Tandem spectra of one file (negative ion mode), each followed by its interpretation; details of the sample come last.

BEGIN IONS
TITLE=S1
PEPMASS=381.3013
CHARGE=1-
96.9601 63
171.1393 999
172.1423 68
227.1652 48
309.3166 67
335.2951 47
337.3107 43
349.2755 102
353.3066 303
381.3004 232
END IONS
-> Likely formula C23H42O4 ([M-H]-, ion C23H41O4-). Energy setting: 27.5.
Fragment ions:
- 381.3004 C23H41O4- precursor
- 353.3066 C22H41O3- (loss of CO)
- 349.2755 C22H37O3- (loss of CH4O)
- 337.3107 C22H41O2- (loss of CO2)
- 335.2951 C22H39O2- (loss of CH2O2)
- 309.3166 C21H41O- (loss of C2O3)
- 227.1652 C13H23O3- (loss of C10H18O)
- 171.1393 C10H19O2-

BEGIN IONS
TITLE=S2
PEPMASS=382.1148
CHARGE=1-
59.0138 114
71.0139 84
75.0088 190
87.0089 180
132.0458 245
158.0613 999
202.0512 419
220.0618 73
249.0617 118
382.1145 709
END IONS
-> Likely formula C17H21NO9 ([M-H]-, ion C17H20NO9-). Energy setting: 27.5.
Fragment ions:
- 382.1145 C17H20NO9- precursor
- 249.0617 C9H13O8- (loss of C8H7NO)
- 220.0618 C11H10NO4- (loss of C6H10O5)
- 202.0512 C11H8NO3- (loss of C6H12O6)
- 158.0613 C10H8NO-
- 132.0458 C8H6NO-
- 87.0089 C3H3O3-
- 75.0088 C2H3O3-
- 71.0139 C3H3O2-
- 59.0138 C2H3O2-
Structure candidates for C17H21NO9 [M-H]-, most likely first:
- O=C(O)C(Cc1c[nH]c2ccc(O)cc12)OC1OC(CO)C(O)C(O)C1O (in silico) 0.09
- O=C(O)C(CC1C(=O)Nc2ccccc21)OC1OC(CO)C(O)C(O)C1O (in silico) 0.03
- something else 0.88

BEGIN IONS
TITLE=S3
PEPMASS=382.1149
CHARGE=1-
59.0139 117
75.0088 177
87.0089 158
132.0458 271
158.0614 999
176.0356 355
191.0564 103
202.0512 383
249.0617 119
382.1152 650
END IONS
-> Likely formula C17H21NO9 ([M-H]-, ion C17H20NO9-). Energy setting: 27.5.
Fragment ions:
- 382.1152 C17H20NO9- precursor
- 249.0617 C9H13O8- (loss of C8H7NO)
- 202.0512 C11H8NO3- (loss of C6H12O6)
- 191.0564 C7H11O6- (loss of C10H9NO3)
- 176.0356 C9H6NO3-
- 158.0614 C10H8NO-
- 132.0458 C8H6NO-
- 87.0089 C3H3O3-
- 75.0088 C2H3O3-
- 59.0139 C2H3O2-
Structure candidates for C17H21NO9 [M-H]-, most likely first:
- O=C(O)C(Cc1c[nH]c2ccc(O)cc12)OC1OC(CO)C(O)C(O)C1O (in silico) 0.09
- O=C(O)C(CC1C(=O)Nc2ccccc21)OC1OC(CO)C(O)C(O)C1O (in silico) 0.03
- something else 0.88

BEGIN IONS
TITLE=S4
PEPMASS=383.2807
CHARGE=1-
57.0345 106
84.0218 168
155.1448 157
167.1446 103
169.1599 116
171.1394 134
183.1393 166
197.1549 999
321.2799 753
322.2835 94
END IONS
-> Likely formula C22H40O5 ([M-H]-, ion C22H39O5-). Class: Fatty Acyls. Energy setting: 27.5.
Fragment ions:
- 321.2799 C21H37O2- (loss of CH2O3)
- 197.1549 C12H21O2- (loss of C10H18O3)
- 183.1393 C11H19O2-
- 171.1394 C10H19O2-
- 169.1599 C11H21O-
- 167.1446 C11H19O-
- 155.1448 C10H19O-
- 57.0345 C3H5O-

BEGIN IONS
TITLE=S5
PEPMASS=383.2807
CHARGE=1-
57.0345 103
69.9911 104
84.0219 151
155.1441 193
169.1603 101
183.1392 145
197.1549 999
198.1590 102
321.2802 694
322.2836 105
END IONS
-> Likely formula C22H40O5 ([M-H]-, ion C22H39O5-). Class: Fatty Acyls. Energy setting: 27.5.
Fragment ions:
- 321.2802 C21H37O2- (loss of CH2O3)
- 197.1549 C12H21O2- (loss of C10H18O3)
- 183.1392 C11H19O2-
- 169.1603 C11H21O-
- 155.1441 C10H19O-
- 57.0345 C3H5O-

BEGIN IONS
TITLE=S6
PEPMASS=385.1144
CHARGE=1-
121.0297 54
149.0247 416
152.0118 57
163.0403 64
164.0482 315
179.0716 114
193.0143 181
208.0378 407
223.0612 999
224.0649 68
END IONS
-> Likely formula C17H22O10 ([M-H]-, ion C17H21O10-). Energy setting: 27.5.
Fragment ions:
- 223.0612 C11H11O5- (loss of C6H10O5)
- 208.0378 C10H8O5-•
- 193.0143 C9H5O5- (loss of C8H16O5)
- 179.0716 C10H11O3-
- 164.0482 C9H8O3-•
- 163.0403 C9H7O3-
- 149.0247 C8H5O3-
- 121.0297 C7H5O2-
Structure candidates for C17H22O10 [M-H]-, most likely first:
- Sinapic acid O-glucoside, COc1cc(C=CC(=O)O)cc(OC)c1OC1OC(CO)C(O)C(O)C1O 0.49
- Sinapoylhexoside, COc1cc(C=CC(=O)OC2OC(CO)C(O)C(O)C2O)cc(OC)c1O 0.16
- something else 0.35

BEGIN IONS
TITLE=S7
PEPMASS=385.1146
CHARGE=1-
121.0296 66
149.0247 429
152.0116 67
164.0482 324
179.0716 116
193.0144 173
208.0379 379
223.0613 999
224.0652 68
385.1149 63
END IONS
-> Likely formula C17H22O10 ([M-H]-, ion C17H21O10-). Energy setting: 27.5.
Fragment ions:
- 385.1149 C17H21O10- precursor
- 223.0613 C11H11O5- (loss of C6H10O5)
- 208.0379 C10H8O5-•
- 193.0144 C9H5O5- (loss of C8H16O5)
- 179.0716 C10H11O3-
- 164.0482 C9H8O3-•
- 149.0247 C8H5O3-
- 121.0296 C7H5O2-
Structure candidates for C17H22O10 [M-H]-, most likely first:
- Sinapic acid O-glucoside, COc1cc(C=CC(=O)O)cc(OC)c1OC1OC(CO)C(O)C(O)C1O 0.49
- Sinapoylhexoside, COc1cc(C=CC(=O)OC2OC(CO)C(O)C(O)C2O)cc(OC)c1O 0.16
- something else 0.35

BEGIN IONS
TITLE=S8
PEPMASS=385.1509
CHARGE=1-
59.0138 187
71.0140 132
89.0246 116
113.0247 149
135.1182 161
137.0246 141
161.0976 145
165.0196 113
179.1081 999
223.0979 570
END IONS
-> Likely formula C18H26O9 ([M-H]-, ion C18H25O9-). Energy setting: 27.5.
Fragment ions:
- 223.0979 C12H15O4- (loss of C6H10O5)
- 179.1081 C11H15O2-
- 165.0196 C8H5O4-
- 161.0976 C11H13O-
- 137.0246 C7H5O3-
- 135.1182 C10H15-
- 113.0247 C5H5O3-
- 89.0246 C3H5O3-
- 71.0140 C3H3O2-
- 59.0138 C2H3O2-

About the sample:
Species named by the depositors: Houttuynia cordata
Acquired on: Q Exactive
Title: Reference metabolome of Houttuynia cordata, several tissues, redundant spectra removed
